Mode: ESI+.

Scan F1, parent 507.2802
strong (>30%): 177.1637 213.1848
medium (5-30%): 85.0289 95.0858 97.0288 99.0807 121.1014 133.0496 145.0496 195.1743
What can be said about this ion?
Composition C24H43O11+; not identified further. Likely class: Prenol lipids. It comes off at 264 s.
Fragment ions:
85.0289: C4H5O2+
95.0858: C7H11+
97.0288: C5H5O2+
99.0807: C6H11O+
121.1014: C9H13+
133.0496: C5H9O4+
145.0496: C6H9O4+
177.1637: C13H21+
195.1743: C13H23O+
213.1848: C13H25O2+

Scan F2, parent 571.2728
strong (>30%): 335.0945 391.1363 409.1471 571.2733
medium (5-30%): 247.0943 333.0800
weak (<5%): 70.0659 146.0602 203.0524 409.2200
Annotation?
C26H44NaO12+; most likely C26H44O12 as [M+Na]+. No structure assigned. It comes off at 294 s.
Fragment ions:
247.0943: C12H16NaO4+
333.0800: C11H18NaO10+
335.0945: C11H20NaO10+
409.1471: C18H26NaO9+
409.2200: C20H34NaO7+
571.2733: C26H44NaO12+ precursor

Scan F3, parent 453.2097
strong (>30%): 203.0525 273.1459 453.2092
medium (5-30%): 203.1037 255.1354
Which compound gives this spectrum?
C21H34NaO9+; most likely C21H34O9 as [M+Na]+. No structure assigned. Likely class: Prenol lipids. It comes off at 307 s.
Fragment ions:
203.0525: C6H12NaO6+
203.1037: C11H16NaO2+
255.1354: C15H20NaO2+
273.1459: C15H22NaO3+
453.2092: C21H34NaO9+ precursor

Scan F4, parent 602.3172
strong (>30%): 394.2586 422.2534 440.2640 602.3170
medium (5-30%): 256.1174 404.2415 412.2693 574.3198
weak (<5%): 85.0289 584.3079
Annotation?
Best ion formula, uncertain: C29H48NO12+. Likely class: Prenol lipids. It comes off at 259 s.
Fragment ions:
256.1174: C12H18NO5+
394.2586: C22H36NO5+
412.2693: C22H38NO6+
422.2534: C23H36NO6+
440.2640: C23H38NO7+
584.3079: C29H46NO11+ (loss of H2O)
602.3170: C29H48NO12+ precursor

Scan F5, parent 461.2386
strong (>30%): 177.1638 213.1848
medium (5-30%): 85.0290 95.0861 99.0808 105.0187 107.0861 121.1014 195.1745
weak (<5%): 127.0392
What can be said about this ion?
Composition C22H37O10+; not identified further. It comes off at 299 s.
Fragment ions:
85.0290: C4H5O2+
95.0861: C7H11+
99.0808: C6H11O+
105.0187: C3H5O4+
107.0861: C8H11+
121.1014: C9H13+
127.0392: C6H7O3+
177.1638: C13H21+
195.1745: C13H23O+
213.1848: C13H25O2+

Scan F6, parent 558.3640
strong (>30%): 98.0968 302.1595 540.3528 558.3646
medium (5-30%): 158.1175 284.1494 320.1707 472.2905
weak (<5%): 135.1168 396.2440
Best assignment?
C29H52NO9+; most likely C29H51NO9 as [M+H]+. No structure assigned. It comes off at 307 s.
Fragment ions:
98.0968: C6H12N+
135.1168: C10H15+
158.1175: C8H16NO2+
284.1494: C14H22NO5+
302.1595: C14H24NO6+
320.1707: C14H26NO7+
472.2905: C24H42NO8+ (loss of C5H10O)
540.3528: C29H50NO8+ (loss of H2O)
558.3646: C29H52NO9+ precursor

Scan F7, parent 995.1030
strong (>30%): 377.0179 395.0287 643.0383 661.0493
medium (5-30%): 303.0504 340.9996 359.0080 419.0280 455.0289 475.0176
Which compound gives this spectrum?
Unassigned. It comes off at 276 s.

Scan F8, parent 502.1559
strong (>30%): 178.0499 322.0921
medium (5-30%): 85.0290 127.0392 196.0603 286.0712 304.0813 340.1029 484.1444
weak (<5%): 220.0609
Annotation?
Composition C21H28NO13+; not identified further. It comes off at 255 s.
Fragment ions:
85.0290: C4H5O2+
127.0392: C6H7O3+
178.0499: C9H8NO3+
196.0603: C9H10NO4+
220.0609: C11H10NO4+
304.0813: C15H14NO6+
322.0921: C15H16NO7+
340.1029: C15H18NO8+
484.1444: C21H26NO12+ (loss of H2O)

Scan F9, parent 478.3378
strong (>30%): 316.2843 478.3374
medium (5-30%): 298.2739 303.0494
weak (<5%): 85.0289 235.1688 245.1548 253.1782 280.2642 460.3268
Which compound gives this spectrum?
C24H48NO8+; most likely C24H47NO8 as [M+H]+. No structure assigned. It comes off at 282 s.
Fragment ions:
85.0289: C4H5O2+
235.1688: C15H23O2+
280.2642: C18H34NO+
298.2739: C18H36NO2+
316.2843: C18H38NO3+
460.3268: C24H46NO7+ (loss of H2O)
478.3374: C24H48NO8+ precursor

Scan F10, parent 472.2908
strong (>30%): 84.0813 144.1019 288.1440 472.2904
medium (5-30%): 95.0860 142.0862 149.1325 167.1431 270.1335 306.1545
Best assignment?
Composition C24H42NO8+; not identified further. It comes off at 303 s.
Fragment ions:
84.0813: C5H10N+
95.0860: C7H11+
142.0862: C7H12NO2+
144.1019: C7H14NO2+
149.1325: C11H17+
167.1431: C11H19O+
270.1335: C13H20NO5+
288.1440: C13H22NO6+
306.1545: C13H24NO7+
472.2904: C24H42NO8+ precursor

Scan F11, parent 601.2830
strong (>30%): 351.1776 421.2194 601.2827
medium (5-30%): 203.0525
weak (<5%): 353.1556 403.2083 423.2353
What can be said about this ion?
C27H46NaO13+; most likely C27H46O13 as [M+Na]+. No structure assigned. It comes off at 271 s.
Fragment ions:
203.0525: C6H12NaO6+
351.1776: C17H28NaO6+
403.2083: C21H32NaO6+
421.2194: C21H34NaO7+
423.2353: C21H36NaO7+
601.2827: C27H46NaO13+ precursor
Candidates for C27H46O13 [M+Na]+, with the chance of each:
C=CC(C)(CC=CC1(C)CCC(C(C)(C)OC2OC(CO)C(O)C(O)C2O)O1)OC1OC(CO)C(O)C(O)C1O (in silico) (0.11)
CC(=CCOC1OC(CO)C(O)C(O)C1O)CCC=C(C)C(O)CC=C(C)COC1OC(CO)C(O)C(O)C1O (in silico) (0.05)
not listed (0.84)

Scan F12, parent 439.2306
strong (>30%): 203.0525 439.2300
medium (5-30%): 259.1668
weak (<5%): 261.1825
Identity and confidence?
C21H36NaO8+; most likely C21H36O8 as [M+Na]+. No structure assigned. Likely class: Prenol lipids. It comes off at 303 s.
Fragment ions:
203.0525: C6H12NaO6+
259.1668: C15H24NaO2+
439.2300: C21H36NaO8+ precursor

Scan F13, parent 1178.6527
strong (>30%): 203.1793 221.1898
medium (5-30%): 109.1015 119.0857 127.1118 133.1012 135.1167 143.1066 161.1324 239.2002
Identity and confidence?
C54H100NO26+; most likely C27H48O13 as [2M+NH4]+. No structure assigned. Another ion of the same compound would help confirm this. It comes off at 280 s.
Fragment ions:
109.1015: C8H13+
119.0857: C9H11+
127.1118: C8H15O+
133.1012: C10H13+
135.1167: C10H15+
143.1066: C8H15O2+
161.1324: C12H17+
203.1793: C15H23+
221.1898: C15H25O+
239.2002: C15H27O2+

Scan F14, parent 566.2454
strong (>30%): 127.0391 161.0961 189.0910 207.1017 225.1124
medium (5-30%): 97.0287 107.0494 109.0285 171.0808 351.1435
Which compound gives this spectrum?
C24H40NO14+; most likely C24H36O14 as [M+NH4]+. No structure assigned. It comes off at 297 s.
Fragment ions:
97.0287: C5H5O2+
107.0494: C7H7O+
109.0285: C6H5O2+
127.0391: C6H7O3+
161.0961: C11H13O+
171.0808: C12H11O+
189.0910: C12H13O2+
207.1017: C12H15O3+
225.1124: C12H17O4+

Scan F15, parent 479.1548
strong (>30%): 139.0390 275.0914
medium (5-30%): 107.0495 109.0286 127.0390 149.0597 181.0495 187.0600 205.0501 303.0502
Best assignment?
Composition C23H27O11+; not identified further. Likely class: Flavonoids. It comes off at 252 s.
Fragment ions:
107.0495: C7H7O+
109.0286: C6H5O2+
127.0390: C6H7O3+
139.0390: C7H7O3+
149.0597: C9H9O2+
181.0495: C9H9O4+
187.0600: C8H11O5+
205.0501: C11H9O4+
275.0914: C15H15O5+
303.0502: C15H11O7+

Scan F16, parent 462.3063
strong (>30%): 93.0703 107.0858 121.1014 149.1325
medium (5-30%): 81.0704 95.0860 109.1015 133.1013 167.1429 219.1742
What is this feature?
C23H44NO8+; most likely C23H40O8 as [M+NH4]+. No structure assigned. It comes off at 302 s.
Fragment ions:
81.0704: C6H9+
93.0703: C7H9+
95.0860: C7H11+
107.0858: C8H11+
109.1015: C8H13+
121.1014: C9H13+
133.1013: C10H13+
149.1325: C11H17+
167.1429: C11H19O+
219.1742: C15H23O+

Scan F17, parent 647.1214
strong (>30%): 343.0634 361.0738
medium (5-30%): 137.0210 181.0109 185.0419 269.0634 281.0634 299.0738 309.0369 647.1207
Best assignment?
C27H28NaO17+; most likely C27H28O17 as [M+Na]+. No structure assigned. Likely class: Flavonoids. It comes off at 260 s.
Fragment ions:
137.0210: C5H6NaO3+
181.0109: C6H6NaO5+
185.0419: C6H10NaO5+
269.0634: C10H14NaO7+
281.0634: C11H14NaO7+
299.0738: C11H16NaO8+
309.0369: C15H10NaO6+
343.0634: C12H16NaO10+
361.0738: C12H18NaO11+
647.1207: C27H28NaO17+ precursor

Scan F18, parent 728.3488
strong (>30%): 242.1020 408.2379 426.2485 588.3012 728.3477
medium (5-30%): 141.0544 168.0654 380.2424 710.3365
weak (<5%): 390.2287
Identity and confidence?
Formula only (level 4): ion C35H54NO15+; adduct uncertain. It comes off at 292 s.
Fragment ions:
141.0544: C7H9O3+
168.0654: C8H10NO3+
242.1020: C11H16NO5+
380.2424: C21H34NO5+
390.2287: C22H32NO5+
408.2379: C22H34NO6+
426.2485: C22H36NO7+
588.3012: C28H46NO12+
710.3365: C35H52NO14+ (loss of H2O)
728.3477: C35H54NO15+ precursor

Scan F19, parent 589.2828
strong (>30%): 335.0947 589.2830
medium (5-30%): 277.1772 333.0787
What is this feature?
C26H46NaO13+; most likely C26H46O13 as [M+Na]+. No structure assigned. It comes off at 253 s.
Fragment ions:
277.1772: C15H26NaO3+
333.0787: C11H18NaO10+
335.0947: C11H20NaO10+
589.2830: C26H46NaO13+ precursor

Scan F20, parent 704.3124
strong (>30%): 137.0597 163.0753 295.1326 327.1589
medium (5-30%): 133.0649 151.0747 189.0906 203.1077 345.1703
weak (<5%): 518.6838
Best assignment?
C32H50NO16+; most likely C32H46O16 as [M+NH4]+. No structure assigned. Likely class: Lignan glycosides. It comes off at 232 s.
Fragment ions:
133.0649: C9H9O+
137.0597: C8H9O2+
151.0747: C9H11O2+
163.0753: C10H11O2+
189.0906: C12H13O2+
203.1077: C13H15O2+
295.1326: C19H19O3+
327.1589: C20H23O4+
345.1703: C20H25O5+
Candidates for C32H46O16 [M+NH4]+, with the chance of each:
Secoisolariciresinol diglucoside, COc1cc(CC(COC2OC(CO)C(O)C(O)C2O)C(COC2OC(CO)C(O)C(O)C2O)Cc2ccc(O)c(OC)c2)ccc1O (0.30)
COc1cc(CC(C)(OC2OC(CO)C(O)C(O)C2O)C(C)(Cc2ccc(O)c(OC)c2)OC2OC(CO)C(O)C(O)C2O)ccc1O (0.05)
not listed (0.65)

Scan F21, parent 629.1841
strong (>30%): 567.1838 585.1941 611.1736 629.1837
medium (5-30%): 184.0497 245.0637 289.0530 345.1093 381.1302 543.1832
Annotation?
C29H34NaO14+; most likely C29H34O14 as [M+Na]+. No structure assigned. It comes off at 300 s.
Fragment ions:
245.0637: C8H14NaO7+
289.0530: C9H14NaO9+
345.1093: C20H18NaO4+
381.1302: C20H22NaO6+
543.1832: C26H32NaO11+ (loss of C3H2O3)
567.1838: C28H32NaO11+ (loss of CH2O3)
585.1941: C28H34NaO12+ (loss of CO2)
611.1736: C29H32NaO13+ (loss of H2O)
629.1837: C29H34NaO14+ precursor

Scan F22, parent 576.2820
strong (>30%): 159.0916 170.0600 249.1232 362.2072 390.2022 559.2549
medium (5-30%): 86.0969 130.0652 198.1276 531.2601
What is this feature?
C31H38N5O6+; most likely C31H37N5O6 as [M+H]+. No structure assigned. Likely class: Carboxylic acids and derivatives. It comes off at 284 s.
Fragment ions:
86.0969: C5H12N+
130.0652: C9H8N+
159.0916: C10H11N2+
170.0600: C11H8NO+
198.1276: C14H16N+
249.1232: C13H17N2O3+
362.2072: C19H28N3O4+
390.2022: C20H28N3O5+
531.2601: C30H35N4O5+ (loss of CH3NO)
559.2549: C31H35N4O6+ (loss of NH3)

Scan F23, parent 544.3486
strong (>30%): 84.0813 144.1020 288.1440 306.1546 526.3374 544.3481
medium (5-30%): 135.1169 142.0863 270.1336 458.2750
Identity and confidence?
C28H50NO9+; most likely C28H49NO9 as [M+H]+. No structure assigned. It comes off at 300 s.
Fragment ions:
84.0813: C5H10N+
135.1169: C10H15+
142.0863: C7H12NO2+
144.1020: C7H14NO2+
270.1336: C13H20NO5+
288.1440: C13H22NO6+
306.1546: C13H24NO7+
458.2750: C23H40NO8+ (loss of C5H10O)
526.3374: C28H48NO8+ (loss of H2O)
544.3481: C28H50NO9+ precursor

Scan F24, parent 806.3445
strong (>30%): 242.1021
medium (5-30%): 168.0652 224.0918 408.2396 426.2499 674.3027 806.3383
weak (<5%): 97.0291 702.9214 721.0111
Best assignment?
No annotation. It comes off at 266 s.

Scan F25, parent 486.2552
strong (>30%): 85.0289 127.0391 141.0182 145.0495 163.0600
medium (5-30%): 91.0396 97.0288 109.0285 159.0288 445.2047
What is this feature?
C20H40NO12+; most likely C20H36O12 as [M+NH4]+. No structure assigned. Likely class: Fatty Acyls. It comes off at 304 s.
Fragment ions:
85.0289: C4H5O2+
91.0396: C3H7O3+
97.0288: C5H5O2+
109.0285: C6H5O2+
127.0391: C6H7O3+
141.0182: C6H5O4+
145.0495: C6H9O4+
159.0288: C6H7O5+
163.0600: C6H11O5+

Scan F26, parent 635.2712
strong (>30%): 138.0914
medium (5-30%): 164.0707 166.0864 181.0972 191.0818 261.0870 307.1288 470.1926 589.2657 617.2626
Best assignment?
C33H39N4O9+; most likely C33H38N4O9 as [M+H]+. No structure assigned. Likely class: Tetrapyrroles and derivatives. It comes off at 302 s.
Fragment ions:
138.0914: C8H12NO+
164.0707: C9H10NO2+
166.0864: C9H12NO2+
181.0972: C9H13N2O2+
191.0818: C10H11N2O2+
261.0870: C13H13N2O4+
307.1288: C15H19N2O5+
470.1926: C24H28N3O7+
589.2657: C32H37N4O7+ (loss of CH2O2)
617.2626: C33H37N4O8+ (loss of H2O)

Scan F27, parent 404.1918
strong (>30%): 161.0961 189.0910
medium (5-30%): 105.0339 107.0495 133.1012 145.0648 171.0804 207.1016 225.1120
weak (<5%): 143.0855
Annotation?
C18H30NO9+; most likely C18H26O9 as [M+NH4]+. No structure assigned. It comes off at 304 s.
Fragment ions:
105.0339: C7H5O+
107.0495: C7H7O+
133.1012: C10H13+
143.0855: C11H11+
145.0648: C10H9O+
161.0961: C11H13O+
171.0804: C12H11O+
189.0910: C12H13O2+
207.1016: C12H15O3+
225.1120: C12H17O4+

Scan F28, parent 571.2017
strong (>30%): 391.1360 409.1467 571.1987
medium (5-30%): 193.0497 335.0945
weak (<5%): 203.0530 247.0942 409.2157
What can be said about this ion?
C24H36NaO14+; most likely C24H36O14 as [M+Na]+. No structure assigned. It comes off at 296 s.
Fragment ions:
193.0497: C10H9O4+
247.0942: C12H16NaO4+
335.0945: C11H20NaO10+
391.1360: C18H24NaO8+
409.1467: C18H26NaO9+
571.1987: C24H36NaO14+ precursor

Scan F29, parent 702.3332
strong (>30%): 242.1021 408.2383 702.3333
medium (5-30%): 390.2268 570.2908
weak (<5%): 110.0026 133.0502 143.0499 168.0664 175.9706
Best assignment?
Not annotated. It comes off at 266 s.

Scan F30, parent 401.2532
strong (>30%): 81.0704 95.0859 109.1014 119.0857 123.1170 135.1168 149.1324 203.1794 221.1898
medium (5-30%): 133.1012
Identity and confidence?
C21H37O7+; most likely C21H36O7 as [M+H]+. No structure assigned. It comes off at 280 s.
Fragment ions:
81.0704: C6H9+
95.0859: C7H11+
109.1014: C8H13+
119.0857: C9H11+
123.1170: C9H15+
133.1012: C10H13+
135.1168: C10H15+
149.1324: C11H17+
203.1794: C15H23+
221.1898: C15H25O+

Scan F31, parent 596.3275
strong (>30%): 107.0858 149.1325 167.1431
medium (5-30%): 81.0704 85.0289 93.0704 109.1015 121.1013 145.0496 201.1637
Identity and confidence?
C27H50NO13+; most likely C27H46O13 as [M+NH4]+. No structure assigned. It comes off at 271 s.
Fragment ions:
81.0704: C6H9+
85.0289: C4H5O2+
93.0704: C7H9+
107.0858: C8H11+
109.1015: C8H13+
121.1013: C9H13+
145.0496: C6H9O4+
149.1325: C11H17+
167.1431: C11H19O+
201.1637: C15H21+

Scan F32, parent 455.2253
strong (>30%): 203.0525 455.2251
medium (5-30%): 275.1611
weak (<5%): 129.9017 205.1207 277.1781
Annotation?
C21H36NaO9+; most likely C21H36O9 as [M+Na]+. No structure assigned. It comes off at 241 s.
Fragment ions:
203.0525: C6H12NaO6+
205.1207: C11H18NaO2+
275.1611: C15H24NaO3+
277.1781: C15H26NaO3+
455.2251: C21H36NaO9+ precursor

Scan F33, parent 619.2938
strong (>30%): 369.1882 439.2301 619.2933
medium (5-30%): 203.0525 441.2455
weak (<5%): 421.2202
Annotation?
C27H48NaO14+; most likely C27H48O14 as [M+Na]+. No structure assigned. It comes off at 257 s.
Fragment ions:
203.0525: C6H12NaO6+
369.1882: C17H30NaO7+
439.2301: C21H36NaO8+
441.2455: C21H38NaO8+
619.2933: C27H48NaO14+ precursor

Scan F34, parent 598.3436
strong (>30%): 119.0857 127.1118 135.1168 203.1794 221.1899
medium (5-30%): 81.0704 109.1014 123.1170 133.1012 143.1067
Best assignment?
C27H52NO13+; most likely C27H48O13 as [M+NH4]+. No structure assigned. It comes off at 279 s.
Fragment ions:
81.0704: C6H9+
109.1014: C8H13+
119.0857: C9H11+
123.1170: C9H15+
127.1118: C8H15O+
133.1012: C10H13+
135.1168: C10H15+
143.1067: C8H15O2+
203.1794: C15H23+
221.1899: C15H25O+

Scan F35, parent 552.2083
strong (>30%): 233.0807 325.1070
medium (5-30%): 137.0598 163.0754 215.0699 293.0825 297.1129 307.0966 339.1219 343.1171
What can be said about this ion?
C26H34NO12+; most likely C26H30O12 as [M+NH4]+. No structure assigned. It comes off at 297 s.
Fragment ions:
137.0598: C8H9O2+
163.0754: C10H11O2+
215.0699: C13H11O3+
233.0807: C13H13O4+
297.1129: C18H17O4+
325.1070: C19H17O5+
339.1219: C20H19O5+
343.1171: C19H19O6+
Candidates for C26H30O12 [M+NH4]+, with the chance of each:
COc1cc(C2Oc3c(OC)cc(C=CC(=O)OC4OC(CO)C(O)C(O)C4O)cc3C2CO)ccc1O (in silico) (0.06)
Aegineoside, COc1cc(C2Oc3c(OC)cc(C=CC(=O)O)cc3C2CO)ccc1OC1OC(CO)C(O)C(O)C1O (0.04)
not listed (0.90)

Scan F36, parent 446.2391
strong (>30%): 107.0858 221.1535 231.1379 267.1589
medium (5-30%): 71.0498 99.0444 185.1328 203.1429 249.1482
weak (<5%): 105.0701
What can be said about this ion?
C21H36NO9+; most likely C21H32O9 as [M+NH4]+. No structure assigned. It comes off at 289 s.
Fragment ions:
71.0498: C4H7O+
99.0444: C5H7O2+
107.0858: C8H11+
185.1328: C14H17+
203.1429: C14H19O+
221.1535: C14H21O2+
231.1379: C15H19O2+
249.1482: C15H21O3+
267.1589: C15H23O4+

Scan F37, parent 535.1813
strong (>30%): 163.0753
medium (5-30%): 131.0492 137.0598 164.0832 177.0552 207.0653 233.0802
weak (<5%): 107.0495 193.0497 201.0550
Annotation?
Composition C26H31O12+; not identified further. It comes off at 249 s.
Fragment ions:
107.0495: C7H7O+
131.0492: C9H7O+
137.0598: C8H9O2+
163.0753: C10H11O2+
164.0832: C10H12O2+•
177.0552: C10H9O3+
207.0653: C11H11O4+
233.0802: C13H13O4+

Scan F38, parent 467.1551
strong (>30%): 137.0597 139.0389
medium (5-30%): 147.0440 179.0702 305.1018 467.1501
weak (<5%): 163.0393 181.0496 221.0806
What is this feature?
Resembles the [M+H]+ spectrum of Catechin 3-O-glucose (OCC1OC(OC2Cc3c(O)cc(O)cc3OC2c2ccc(O)c(O)c2)C(O)C(O)C1O, m/z 453.1391); the precursor differs by +CH2. Formula C22H26O11, [M+H]+. Suggests one more CH2 (methylated form or homolog). The scaffold is a hypothesis. It comes off at 231 s.
Fragment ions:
137.0597: C8H9O2+
139.0389: C7H7O3+
147.0440: C9H7O2+
163.0393: C9H7O3+
179.0702: C10H11O3+
181.0496: C9H9O4+
221.0806: C12H13O4+
305.1018: C16H17O6+
467.1501: C22H27O11+ precursor

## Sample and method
Organism: Microsorum musifolium
MS platform: Orbitrap Fusion
Material: leaf
Setting: botanical garden, adult live plants
Title: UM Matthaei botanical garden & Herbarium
